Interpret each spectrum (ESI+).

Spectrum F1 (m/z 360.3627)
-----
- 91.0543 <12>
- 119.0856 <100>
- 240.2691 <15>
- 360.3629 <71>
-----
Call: The ion is C25H46N+. Likely class: Benzene and substituted derivatives. RT 732 s.
Peaks: m/z 91.0543 C7H7+; m/z 119.0856 C9H11+; m/z 240.2691 C16H34N+ loss of C9H12; m/z 360.3629 C25H46N+ precursor

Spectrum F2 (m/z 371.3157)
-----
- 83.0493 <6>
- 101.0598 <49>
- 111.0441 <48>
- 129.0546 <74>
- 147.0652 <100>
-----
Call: C22H42O4, seen as [M+H]+. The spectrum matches Di(2-ethylhexyl) adipate, C(CCC)C(CC)COC(=O)CCCCC(=O)OCC(CC)CCCC (MSI level 2). Belongs to Fatty Acyls. RT 714 s.
Peaks: m/z 101.0598 C5H9O2+; m/z 111.0441 C6H7O2+; m/z 129.0546 C6H9O3+; m/z 147.0652 C6H11O4+

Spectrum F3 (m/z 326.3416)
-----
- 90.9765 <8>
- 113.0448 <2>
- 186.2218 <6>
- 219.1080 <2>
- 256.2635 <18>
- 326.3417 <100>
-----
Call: The ion is C21H44NO+. RT 722 s.
Peaks: m/z 186.2218 C12H28N+ loss of C9H16O; m/z 256.2635 C16H34NO+ loss of C5H10; m/z 326.3417 C21H44NO+ precursor

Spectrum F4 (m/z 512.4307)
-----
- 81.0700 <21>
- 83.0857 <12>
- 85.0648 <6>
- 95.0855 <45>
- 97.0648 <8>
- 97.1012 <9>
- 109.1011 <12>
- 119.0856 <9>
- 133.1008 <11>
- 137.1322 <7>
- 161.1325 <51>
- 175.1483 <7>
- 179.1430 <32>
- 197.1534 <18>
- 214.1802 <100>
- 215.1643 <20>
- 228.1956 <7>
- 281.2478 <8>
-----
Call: The ion is C30H58NO5+. RT 692 s.
Peaks: m/z 81.0700 C6H9+; m/z 83.0857 C6H11+; m/z 85.0648 C5H9O+; m/z 95.0855 C7H11+; m/z 97.0648 C6H9O+; m/z 97.1012 C7H13+; m/z 109.1011 C8H13+; m/z 119.0856 C9H11+; m/z 133.1008 C10H13+; m/z 137.1322 C10H17+; m/z 161.1325 C12H17+; m/z 175.1483 C13H19+; m/z 179.1430 C12H19O+; m/z 197.1534 C12H21O2+; m/z 214.1802 C12H24NO2+; m/z 215.1643 C12H23O3+; m/z 228.1956 C13H26NO2+; m/z 281.2478 C18H33O2+

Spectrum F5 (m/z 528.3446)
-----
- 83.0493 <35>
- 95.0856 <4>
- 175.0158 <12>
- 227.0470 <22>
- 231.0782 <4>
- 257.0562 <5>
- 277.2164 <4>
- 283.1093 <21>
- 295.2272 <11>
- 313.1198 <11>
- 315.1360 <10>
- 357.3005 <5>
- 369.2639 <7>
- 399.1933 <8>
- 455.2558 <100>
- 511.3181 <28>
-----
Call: Ion C28H51NO6P+, likely [M+NH4]+ of C28H47O6P; structure open. RT 691 s.
Peaks: m/z 83.0493 C5H7O+; m/z 95.0856 C7H11+; m/z 175.0158 C6H8O4P+; m/z 227.0470 C10H12O4P+; m/z 231.0782 C10H16O4P+; m/z 277.2164 C18H29O2+; m/z 283.1093 C14H20O4P+; m/z 295.2272 C18H31O3+; m/z 313.1198 C15H22O5P+; m/z 315.1360 C15H24O5P+; m/z 399.1933 C20H32O6P+ loss of C8H19N; m/z 455.2558 C24H40O6P+ loss of C4H11N; m/z 511.3181 C28H48O6P+ loss of NH3

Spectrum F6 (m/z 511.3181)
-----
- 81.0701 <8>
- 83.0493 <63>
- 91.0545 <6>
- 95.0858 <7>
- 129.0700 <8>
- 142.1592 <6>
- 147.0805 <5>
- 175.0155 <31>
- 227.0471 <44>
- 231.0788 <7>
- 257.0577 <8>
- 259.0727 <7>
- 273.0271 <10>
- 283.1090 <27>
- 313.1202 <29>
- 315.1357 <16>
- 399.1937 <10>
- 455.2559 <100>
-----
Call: The ion is C28H48O6P+. This ion alone may not settle the call. RT 691 s.
Peaks: m/z 81.0701 C6H9+; m/z 83.0493 C5H7O+; m/z 91.0545 C7H7+; m/z 95.0858 C7H11+; m/z 129.0700 C10H9+; m/z 147.0805 C10H11O+; m/z 175.0155 C6H8O4P+; m/z 227.0471 C10H12O4P+; m/z 231.0788 C10H16O4P+; m/z 257.0577 C11H14O5P+; m/z 259.0727 C11H16O5P+; m/z 283.1090 C14H20O4P+; m/z 313.1202 C15H22O5P+ loss of C13H26O; m/z 315.1357 C15H24O5P+ loss of C13H24O; m/z 399.1937 C20H32O6P+ loss of C8H16; m/z 455.2559 C24H40O6P+ loss of C4H8

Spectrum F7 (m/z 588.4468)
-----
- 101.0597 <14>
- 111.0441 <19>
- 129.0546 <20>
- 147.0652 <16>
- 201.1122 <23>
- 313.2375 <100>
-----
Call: Ion C32H62NO8+, likely [M+NH4]+ of C32H58O8; structure open. RT 721 s.
Peaks: m/z 101.0597 C5H9O2+; m/z 111.0441 C6H7O2+; m/z 129.0546 C6H9O3+; m/z 147.0652 C6H11O4+; m/z 201.1122 C10H17O4+; m/z 313.2375 C18H33O4+

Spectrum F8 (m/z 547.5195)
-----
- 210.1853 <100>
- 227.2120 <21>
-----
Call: The ion is best explained as C35H67N2O2+. RT 710 s.
Peaks: m/z 210.1853 C13H24NO+; m/z 227.2120 C13H27N2O+

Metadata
Source given for the study: environmental samples
Instrument: Q Exactive
Sample: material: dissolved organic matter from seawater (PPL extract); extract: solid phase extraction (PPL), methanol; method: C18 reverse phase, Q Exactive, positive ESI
Study: Lab ETNP 2017 and 2018
